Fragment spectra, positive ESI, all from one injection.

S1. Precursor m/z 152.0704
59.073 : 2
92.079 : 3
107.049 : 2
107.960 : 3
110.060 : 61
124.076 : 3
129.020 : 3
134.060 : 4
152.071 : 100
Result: The ion is C8H10NO2+. RT 11.2 min.
Peak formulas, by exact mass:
- 152.071 = C8H10NO2+ precursor
- 134.060 = C8H8NO+ (H2O lost)
- 124.076 = C7H10NO+ (CO lost)
- 110.060 = C6H8NO+ (C2H2O lost)

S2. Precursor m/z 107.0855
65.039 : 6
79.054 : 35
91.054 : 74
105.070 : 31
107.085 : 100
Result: The ion is C8H11+. RT 11.2 min.
Peak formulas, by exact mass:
- 107.085 = C8H11+ precursor
- 91.054 = C7H7+ (CH4 lost)
- 79.054 = C6H7+ (C2H4 lost)
- 65.039 = C5H5+ (C3H6 lost)
Structure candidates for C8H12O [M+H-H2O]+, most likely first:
- 2,5-dimethylcyclohexa-2,4-dien-1-ol, CC1=CC=C(C)C(O)C1: 7%
- 1,5-dimethylcyclohexa-2,4-dien-1-ol, CC1=CC=CC(C)(O)C1: 6%
- 1,4-dimethylcyclohexa-2,4-dien-1-ol, CC1=CCC(C)(O)C=C1: 5%
- something else: 82%

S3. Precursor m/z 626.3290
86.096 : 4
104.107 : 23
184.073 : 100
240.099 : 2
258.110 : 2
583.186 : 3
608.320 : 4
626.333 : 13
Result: C28H53NO12P+; most likely C28H52NO12P as [M+H]+. No structure assigned. RT 11.3 min.
Peak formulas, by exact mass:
- 626.333 = C28H53NO12P+ precursor
- 184.073 = C5H15NO4P+
- 104.107 = C5H14NO+
- 86.096 = C5H12N+

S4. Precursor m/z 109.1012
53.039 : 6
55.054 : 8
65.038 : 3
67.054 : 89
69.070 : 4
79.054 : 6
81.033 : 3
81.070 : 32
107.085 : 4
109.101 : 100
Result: The ion is C8H13+. RT 11.4 min.
Peak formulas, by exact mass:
- 109.101 = C8H13+ precursor
- 81.070 = C6H9+ (C2H4 lost)
- 79.054 = C6H7+ (C2H6 lost)
- 69.070 = C5H9+ (C3H4 lost)
- 67.054 = C5H7+ (C3H6 lost)
- 55.054 = C4H7+ (C4H6 lost)
- 53.039 = C4H5+ (C4H8 lost)

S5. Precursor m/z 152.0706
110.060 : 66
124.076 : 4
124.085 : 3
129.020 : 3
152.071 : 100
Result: C8H10NO2+; most likely C8H9NO2 as [M+H]+. No structure assigned. RT 11.4 min.
Peak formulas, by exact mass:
- 152.071 = C8H10NO2+ precursor
- 124.076 = C7H10NO+ (CO lost)
- 110.060 = C6H8NO+ (C2H2O lost)
Structure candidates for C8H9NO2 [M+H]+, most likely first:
- 3-Acetamidophenol, CC(=O)Nc1cccc(O)c1: 30%
- Acetaminophen, CC(=O)Nc1ccc(O)cc1: 5%
- something else: 65%

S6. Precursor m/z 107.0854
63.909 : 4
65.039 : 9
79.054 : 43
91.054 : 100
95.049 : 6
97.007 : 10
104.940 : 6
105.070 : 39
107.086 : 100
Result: The ion is C8H11+. RT 11.5 min.
Peak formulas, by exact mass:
- 107.086 = C8H11+ precursor
- 91.054 = C7H7+ (CH4 lost)
- 79.054 = C6H7+ (C2H4 lost)
- 65.039 = C5H5+ (C3H6 lost)

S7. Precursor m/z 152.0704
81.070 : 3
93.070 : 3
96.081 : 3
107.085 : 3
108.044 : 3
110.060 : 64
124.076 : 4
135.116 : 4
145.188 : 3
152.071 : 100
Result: The ion is C8H10NO2+. RT 11.5 min.
Peak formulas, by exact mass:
- 152.071 = C8H10NO2+ precursor
- 124.076 = C7H10NO+ (CO lost)
- 110.060 = C6H8NO+ (C2H2O lost)
- 108.044 = C6H6NO+ (C2H4O lost)
- 96.081 = C6H10N+ (C2O2 lost)
- 93.070 = C7H9+ (CHNO2 lost)
- 81.070 = C6H9+ (C2HNO2 lost)

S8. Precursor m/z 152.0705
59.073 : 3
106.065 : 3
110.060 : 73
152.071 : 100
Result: C8H10NO2+; most likely C8H9NO2 as [M+H]+. No structure assigned. RT 11.6 min.
Peak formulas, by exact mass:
- 152.071 = C8H10NO2+ precursor
- 110.060 = C6H8NO+ (C2H2O lost)
Structure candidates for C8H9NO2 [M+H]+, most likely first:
- Acetaminophen, CC(=O)Nc1ccc(O)cc1: 30%
- something else: 70%

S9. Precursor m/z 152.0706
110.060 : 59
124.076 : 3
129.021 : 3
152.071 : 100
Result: C8H10NO2+; most likely C8H9NO2 as [M+H]+. No structure assigned. RT 11.9 min.
Peak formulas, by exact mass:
- 152.071 = C8H10NO2+ precursor
- 124.076 = C7H10NO+ (CO lost)
- 110.060 = C6H8NO+ (C2H2O lost)
Structure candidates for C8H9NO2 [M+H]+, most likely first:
- Acetaminophen, CC(=O)Nc1ccc(O)cc1: 30%
- something else: 70%

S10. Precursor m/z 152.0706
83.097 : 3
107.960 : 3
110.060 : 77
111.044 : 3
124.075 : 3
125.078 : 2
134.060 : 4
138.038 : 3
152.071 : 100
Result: The ion is C8H10NO2+. RT 12.0 min.
Peak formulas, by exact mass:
- 152.071 = C8H10NO2+ precursor
- 134.060 = C8H8NO+ (H2O lost)
- 111.044 = C6H7O2+ (C2H3N lost)
- 110.060 = C6H8NO+ (C2H2O lost)

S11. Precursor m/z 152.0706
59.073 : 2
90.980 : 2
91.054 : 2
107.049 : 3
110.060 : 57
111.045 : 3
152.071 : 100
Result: The ion is C8H10NO2+. RT 12.1 min.
Peak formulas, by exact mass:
- 152.071 = C8H10NO2+ precursor
- 111.045 = C6H7O2+ (C2H3N lost)
- 110.060 = C6H8NO+ (C2H2O lost)
- 107.049 = C7H7O+ (CH3NO lost)

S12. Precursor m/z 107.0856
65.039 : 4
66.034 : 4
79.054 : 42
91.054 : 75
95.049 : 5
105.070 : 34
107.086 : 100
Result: The ion is C8H11+. RT 12.1 min.
Peak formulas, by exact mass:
- 107.086 = C8H11+ precursor
- 91.054 = C7H7+ (CH4 lost)
- 79.054 = C6H7+ (C2H4 lost)
- 65.039 = C5H5+ (C3H6 lost)
Structure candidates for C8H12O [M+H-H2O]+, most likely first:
- 2,5-dimethylcyclohexa-2,4-dien-1-ol, CC1=CC=C(C)C(O)C1: 7%
- 1,5-dimethylcyclohexa-2,4-dien-1-ol, CC1=CC=CC(C)(O)C1: 6%
- 1,4-dimethylcyclohexa-2,4-dien-1-ol, CC1=CCC(C)(O)C=C1: 5%
- something else: 82%

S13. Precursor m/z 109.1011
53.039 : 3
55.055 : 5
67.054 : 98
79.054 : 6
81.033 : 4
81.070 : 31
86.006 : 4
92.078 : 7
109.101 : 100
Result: The ion is C8H13+. RT 12.2 min.
Peak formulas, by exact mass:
- 109.101 = C8H13+ precursor
- 81.070 = C6H9+ (C2H4 lost)
- 79.054 = C6H7+ (C2H6 lost)
- 67.054 = C5H7+ (C3H6 lost)
- 55.055 = C4H7+ (C4H6 lost)

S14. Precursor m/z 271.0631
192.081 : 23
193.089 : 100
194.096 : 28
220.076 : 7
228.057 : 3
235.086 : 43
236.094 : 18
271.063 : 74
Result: C15H12ClN2O+; most likely C15H11ClN2O as [M+H]+. No structure assigned. RT 12.3 min.
Peak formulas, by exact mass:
- 271.063 = C15H12ClN2O+ precursor
- 236.094 = C15H12N2O+•
- 235.086 = C15H11N2O+ (HCl lost)
- 220.076 = C15H10NO+ (H2ClN lost)
- 194.096 = C14H12N+ (CClNO lost)
- 193.089 = C14H11N+•
- 192.081 = C14H10N+ (CH2ClNO lost)
Structure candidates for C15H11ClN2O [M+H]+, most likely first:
- N-chlorobenzo[b][1]benzazepine-11-carboxamide, O=C(NCl)N1c2ccccc2C=Cc2ccccc21: 46%
- N=C(OCl)N1c2ccccc2C=Cc2ccccc21 (in silico): 3%
- something else: 51%

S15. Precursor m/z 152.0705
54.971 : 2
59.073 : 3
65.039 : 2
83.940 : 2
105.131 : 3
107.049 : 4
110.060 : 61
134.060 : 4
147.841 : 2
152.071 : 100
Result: The ion is C8H10NO2+. RT 12.3 min.
Peak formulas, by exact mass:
- 152.071 = C8H10NO2+ precursor
- 134.060 = C8H8NO+ (H2O lost)
- 110.060 = C6H8NO+ (C2H2O lost)
- 107.049 = C7H7O+ (CH3NO lost)

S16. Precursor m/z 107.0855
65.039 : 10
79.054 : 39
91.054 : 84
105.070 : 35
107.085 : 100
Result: The ion is C8H11+. RT 12.4 min.
Peak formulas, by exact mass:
- 107.085 = C8H11+ precursor
- 91.054 = C7H7+ (CH4 lost)
- 79.054 = C6H7+ (C2H4 lost)
- 65.039 = C5H5+ (C3H6 lost)
Structure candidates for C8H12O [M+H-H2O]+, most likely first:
- 2,5-dimethylcyclohexa-2,4-dien-1-ol, CC1=CC=C(C)C(O)C1: 7%
- 1,5-dimethylcyclohexa-2,4-dien-1-ol, CC1=CC=CC(C)(O)C1: 6%
- 1,4-dimethylcyclohexa-2,4-dien-1-ol, CC1=CCC(C)(O)C=C1: 5%
- something else: 82%

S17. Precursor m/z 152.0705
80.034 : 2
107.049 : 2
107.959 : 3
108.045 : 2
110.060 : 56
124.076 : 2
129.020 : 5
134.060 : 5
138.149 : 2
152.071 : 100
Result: The ion is C8H10NO2+. RT 12.6 min.
Peak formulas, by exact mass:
- 152.071 = C8H10NO2+ precursor
- 134.060 = C8H8NO+ (H2O lost)
- 124.076 = C7H10NO+ (CO lost)
- 110.060 = C6H8NO+ (C2H2O lost)
- 108.045 = C6H6NO+ (C2H4O lost)
- 107.049 = C7H7O+ (CH3NO lost)

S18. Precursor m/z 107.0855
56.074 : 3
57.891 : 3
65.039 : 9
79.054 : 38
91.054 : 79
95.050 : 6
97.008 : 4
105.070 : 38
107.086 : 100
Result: The ion is C8H11+. RT 12.7 min.
Peak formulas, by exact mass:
- 107.086 = C8H11+ precursor
- 91.054 = C7H7+ (CH4 lost)
- 79.054 = C6H7+ (C2H4 lost)
- 65.039 = C5H5+ (C3H6 lost)

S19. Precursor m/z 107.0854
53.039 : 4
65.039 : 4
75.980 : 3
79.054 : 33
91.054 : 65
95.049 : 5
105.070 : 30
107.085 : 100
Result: The ion is C8H11+. RT 12.9 min.
Peak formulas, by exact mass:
- 107.085 = C8H11+ precursor
- 91.054 = C7H7+ (CH4 lost)
- 79.054 = C6H7+ (C2H4 lost)
- 65.039 = C5H5+ (C3H6 lost)
- 53.039 = C4H5+ (C4H6 lost)

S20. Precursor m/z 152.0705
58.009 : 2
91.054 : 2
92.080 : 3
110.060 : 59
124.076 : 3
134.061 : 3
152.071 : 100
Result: The ion is C8H10NO2+. RT 13.0 min.
Peak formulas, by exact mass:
- 152.071 = C8H10NO2+ precursor
- 134.061 = C8H8NO+ (H2O lost)
- 124.076 = C7H10NO+ (CO lost)
- 110.060 = C6H8NO+ (C2H2O lost)
- 91.054 = C7H7+ (CH3NO2 lost)

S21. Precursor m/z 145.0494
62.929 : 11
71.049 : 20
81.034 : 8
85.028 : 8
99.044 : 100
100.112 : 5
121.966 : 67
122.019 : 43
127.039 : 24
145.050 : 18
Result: The ion is C6H9O4+. RT 13.0 min.
Peak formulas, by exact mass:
- 145.050 = C6H9O4+ precursor
- 127.039 = C6H7O3+ (H2O lost)
- 99.044 = C5H7O2+ (CH2O2 lost)
- 85.028 = C4H5O2+ (C2H4O2 lost)
- 81.034 = C5H5O+ (CH2O2 + H2O lost)
- 71.049 = C4H7O+ (C2H2O3 lost)

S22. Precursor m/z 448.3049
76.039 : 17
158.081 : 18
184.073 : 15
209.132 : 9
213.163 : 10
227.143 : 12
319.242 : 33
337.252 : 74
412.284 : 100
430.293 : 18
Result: Level 2: glycocholic acid | C26H43NO6 | [M+H-H2O]+ | CC(CCC(=O)NCC(=O)O)C1CCC2C3C(O)CC4CC(O)CCC4(C)C3CC(O)C12C. RT 13.3 min.
Peak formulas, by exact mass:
- 412.284 = C26H38NO3+ (2 H2O lost)
- 337.252 = C24H33O+ (C2H9NO4 lost)
- 319.242 = C24H31+ (C2H11NO5 lost)
- 227.143 = C16H19O+
- 213.163 = C16H21+
- 209.132 = C16H17+
- 158.081 = C7H12NO3+ (piece *C(C)CCC(=O)NCC(=O)O)
- 76.039 = C2H6NO2+

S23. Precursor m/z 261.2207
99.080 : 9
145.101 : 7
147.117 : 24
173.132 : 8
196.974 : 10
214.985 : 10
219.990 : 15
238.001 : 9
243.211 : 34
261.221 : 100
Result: The ion is C18H29O+. RT 13.6 min.
Peak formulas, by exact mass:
- 261.221 = C18H29O+ precursor
- 243.211 = C18H27+ (H2O lost)
- 173.132 = C13H17+ (C5H12O lost)
- 147.117 = C11H15+ (C7H14O lost)
- 145.101 = C11H13+ (C7H16O lost)
- 99.080 = C6H11O+ (C12H18 lost)

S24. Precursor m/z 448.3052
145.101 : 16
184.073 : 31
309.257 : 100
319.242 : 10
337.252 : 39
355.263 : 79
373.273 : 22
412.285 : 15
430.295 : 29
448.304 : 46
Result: Precursor ion composition C26H42NO5+; no structure assigned. RT 13.6 min.
Peak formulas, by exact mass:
- 448.304 = C26H42NO5+ precursor
- 430.295 = C26H40NO4+ (H2O lost)
- 412.285 = C26H38NO3+ (2 H2O lost)
- 373.273 = C24H37O3+ (C2H5NO2 lost)
- 355.263 = C24H35O2+ (C2H7NO3 lost)
- 337.252 = C24H33O+ (C2H9NO4 lost)
- 319.242 = C24H31+ (C2H11NO5 lost)
- 309.257 = C23H33+ (C3H9NO5 lost)
- 184.073 = C9H12O4+•
- 145.101 = C11H13+

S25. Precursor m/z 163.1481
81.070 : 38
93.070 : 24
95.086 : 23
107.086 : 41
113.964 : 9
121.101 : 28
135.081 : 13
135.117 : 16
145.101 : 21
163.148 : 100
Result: The ion is C12H19+. RT 13.7 min.
Peak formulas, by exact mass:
- 163.148 = C12H19+ precursor
- 135.117 = C10H15+ (C2H4 lost)
- 121.101 = C9H13+ (C3H6 lost)
- 107.086 = C8H11+ (C4H8 lost)
- 95.086 = C7H11+ (C5H8 lost)
- 93.070 = C7H9+ (C5H10 lost)
- 81.070 = C6H9+ (C6H10 lost)

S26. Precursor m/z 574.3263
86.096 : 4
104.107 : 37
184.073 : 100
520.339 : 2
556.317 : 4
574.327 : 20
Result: The ion is C26H54ClNO8P+. Likely class: Glycerophospholipids. RT 13.9 min.
Peak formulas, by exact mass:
- 574.327 = C26H54ClNO8P+ precursor
- 104.107 = C5H14NO+
- 86.096 = C5H12N+
Structure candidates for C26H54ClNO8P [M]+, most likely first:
- CCCCCCCCC(O)C(Cl)CCCCCCCC(=O)OC(CO)CO[P+]([O-])(O)OCC[N+](C)(C)C: 14%
- something else: 86%

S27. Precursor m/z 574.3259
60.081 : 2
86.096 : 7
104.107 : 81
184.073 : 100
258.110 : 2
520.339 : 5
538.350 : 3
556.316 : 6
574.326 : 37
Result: The ion is C26H54ClNO8P+. RT 14.1 min.
Peak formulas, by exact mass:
- 574.326 = C26H54ClNO8P+ precursor
- 556.316 = C26H52ClNO7P+ (H2O lost)
- 520.339 = C26H51NO7P+ (H3ClO lost)
- 104.107 = C5H14NO+
- 86.096 = C5H12N+
Structure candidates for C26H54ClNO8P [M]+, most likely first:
- CCCCCCCCC(O)C(Cl)CCCCCCCC(=O)OC(CO)CO[P+]([O-])(O)OCC[N+](C)(C)C: 14%
- something else: 86%

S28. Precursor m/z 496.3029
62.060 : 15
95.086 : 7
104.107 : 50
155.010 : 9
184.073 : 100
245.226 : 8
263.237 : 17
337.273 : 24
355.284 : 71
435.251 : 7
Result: The ion is C23H47NO8P+. RT 14.1 min.
Peak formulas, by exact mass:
- 435.251 = C21H40O7P+ (C2H7NO lost)
- 355.284 = C21H39O4+ (C2H8NO4P lost)
- 337.273 = C21H37O3+ (C2H10NO5P lost)
- 263.237 = C18H31O+
- 245.226 = C18H29+
- 184.073 = C5H15NO4P+
- 155.010 = C3H8O5P+
- 104.107 = C5H14NO+
- 95.086 = C7H11+
- 62.060 = C2H8NO+

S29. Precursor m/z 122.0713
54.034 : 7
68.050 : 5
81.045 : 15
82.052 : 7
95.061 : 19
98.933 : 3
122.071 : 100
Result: The ion is C6H8N3+. RT 14.1 min.
Peak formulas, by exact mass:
- 122.071 = C6H8N3+ precursor
- 95.061 = C5H7N2+ (HCN lost)
- 81.045 = C4H5N2+ (C2H3N lost)
- 68.050 = C4H6N+ (C2H2N2 lost)
- 54.034 = C3H4N+ (C3H4N2 lost)

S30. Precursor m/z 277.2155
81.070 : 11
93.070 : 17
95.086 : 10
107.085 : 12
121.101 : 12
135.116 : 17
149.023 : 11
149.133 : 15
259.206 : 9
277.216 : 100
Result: The ion is C18H29O2+. RT 14.1 min.
Peak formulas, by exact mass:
- 277.216 = C18H29O2+ precursor
- 259.206 = C18H27O+ (H2O lost)
- 149.133 = C11H17+ (C7H12O2 lost)
- 135.116 = C10H15+ (C8H14O2 lost)
- 121.101 = C9H13+ (C9H16O2 lost)
- 107.085 = C8H11+ (C10H18O2 lost)
- 95.086 = C7H11+ (C11H18O2 lost)
- 93.070 = C7H9+ (C11H20O2 lost)
- 81.070 = C6H9+ (C12H20O2 lost)

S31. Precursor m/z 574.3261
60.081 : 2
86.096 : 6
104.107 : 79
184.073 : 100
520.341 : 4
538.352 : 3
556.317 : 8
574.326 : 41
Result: The ion is C26H54ClNO8P+. Likely class: Glycerophospholipids. RT 14.2 min.
Peak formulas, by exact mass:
- 574.326 = C26H54ClNO8P+ precursor
- 556.317 = C26H52ClNO7P+ (H2O lost)
- 104.107 = C5H14NO+
- 86.096 = C5H12N+
Structure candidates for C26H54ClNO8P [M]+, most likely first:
- CCCCCCCCC(O)C(Cl)CCCCCCCC(=O)OC(CO)CO[P+]([O-])(O)OCC[N+](C)(C)C: 14%
- something else: 86%

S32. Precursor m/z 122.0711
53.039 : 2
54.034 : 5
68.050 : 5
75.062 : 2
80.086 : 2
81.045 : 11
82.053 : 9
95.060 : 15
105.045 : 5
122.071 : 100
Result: The ion is C6H8N3+. RT 14.2 min.
Peak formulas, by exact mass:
- 122.071 = C6H8N3+ precursor
- 105.045 = C6H5N2+ (NH3 lost)
- 95.060 = C5H7N2+ (HCN lost)
- 81.045 = C4H5N2+ (C2H3N lost)
- 68.050 = C4H6N+ (C2H2N2 lost)
- 54.034 = C3H4N+ (C3H4N2 lost)
- 53.039 = C4H5+ (C2H3N3 lost)

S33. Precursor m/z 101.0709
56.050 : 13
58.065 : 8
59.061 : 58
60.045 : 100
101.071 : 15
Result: The ion is C4H9N2O+. RT 14.2 min.
Peak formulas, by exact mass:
- 101.071 = C4H9N2O+ precursor
- 60.045 = C2H6NO+ (C2H3N lost)
- 59.061 = C2H7N2+ (C2H2O lost)
- 58.065 = C3H8N+ (HNCO lost)
- 56.050 = C3H6N+ (CH3NO lost)

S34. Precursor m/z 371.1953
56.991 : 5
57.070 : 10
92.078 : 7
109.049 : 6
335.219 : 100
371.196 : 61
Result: The ion is C18H33ClNaO4+. RT 14.3 min.
Peak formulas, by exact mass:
- 371.196 = C18H33ClNaO4+ precursor
- 335.219 = C18H32NaO4+ (HCl lost)
- 109.049 = C3H9O4+
- 57.070 = C4H9+

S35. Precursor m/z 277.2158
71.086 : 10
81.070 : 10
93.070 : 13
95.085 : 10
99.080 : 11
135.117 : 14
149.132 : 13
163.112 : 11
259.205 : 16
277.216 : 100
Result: The ion is C18H29O2+. RT 14.3 min.
Peak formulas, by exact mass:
- 277.216 = C18H29O2+ precursor
- 259.205 = C18H27O+ (H2O lost)
- 163.112 = C11H15O+ (C7H14O lost)
- 149.132 = C11H17+ (C7H12O2 lost)
- 135.117 = C10H15+ (C8H14O2 lost)
- 99.080 = C6H11O+ (C12H18O lost)
- 95.085 = C7H11+ (C11H18O2 lost)
- 93.070 = C7H9+ (C11H20O2 lost)
- 81.070 = C6H9+ (C12H20O2 lost)
- 71.086 = C5H11+

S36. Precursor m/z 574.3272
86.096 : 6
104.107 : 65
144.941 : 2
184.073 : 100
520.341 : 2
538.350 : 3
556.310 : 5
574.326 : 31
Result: The ion is C26H54ClNO8P+. RT 14.3 min.
Peak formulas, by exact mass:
- 574.326 = C26H54ClNO8P+ precursor
- 104.107 = C5H14NO+
- 86.096 = C5H12N+
Structure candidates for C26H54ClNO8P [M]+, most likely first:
- CCCCCCCCC(O)C(Cl)CCCCCCCC(=O)OC(CO)CO[P+]([O-])(O)OCC[N+](C)(C)C: 14%
- something else: 86%

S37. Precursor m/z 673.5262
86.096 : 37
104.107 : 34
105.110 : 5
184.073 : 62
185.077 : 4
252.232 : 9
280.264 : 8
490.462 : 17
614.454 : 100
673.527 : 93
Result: Lipid SM 32:2;O2 (C37H73N2O6P, [M+H]+); chains and positions are not fixed. RT 14.3 min.
Peak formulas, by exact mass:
- 673.527 = C37H74N2O6P+ precursor
- 614.454 = C34H65NO6P+ (C3H9N lost)
- 490.462 = C32H60NO2+ (C5H14NO4P lost)
- 280.264 = C18H34NO+
- 252.232 = C16H30NO+
- 184.073 = C5H15NO4P+
- 104.107 = C5H14NO+
- 86.096 = C5H12N+

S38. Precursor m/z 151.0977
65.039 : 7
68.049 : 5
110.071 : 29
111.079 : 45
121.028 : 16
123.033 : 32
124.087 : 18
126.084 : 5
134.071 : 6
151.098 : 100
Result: The ion is C7H11N4+. RT 14.3 min.
Peak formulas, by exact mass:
- 151.098 = C7H11N4+ precursor
- 134.071 = C7H8N3+ (NH3 lost)
- 124.087 = C6H10N3+ (HCN lost)
- 110.071 = C5H8N3+ (C2H3N lost)
- 68.049 = C4H6N+ (C3H5N3 lost)
- 65.039 = C5H5+ (C2H6N4 lost)

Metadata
Source: Homo sapiens
Sample: material: serum (reference material SRM 971); method: LC-MS/MS positive, data-dependent MS2 setting IE1
Title: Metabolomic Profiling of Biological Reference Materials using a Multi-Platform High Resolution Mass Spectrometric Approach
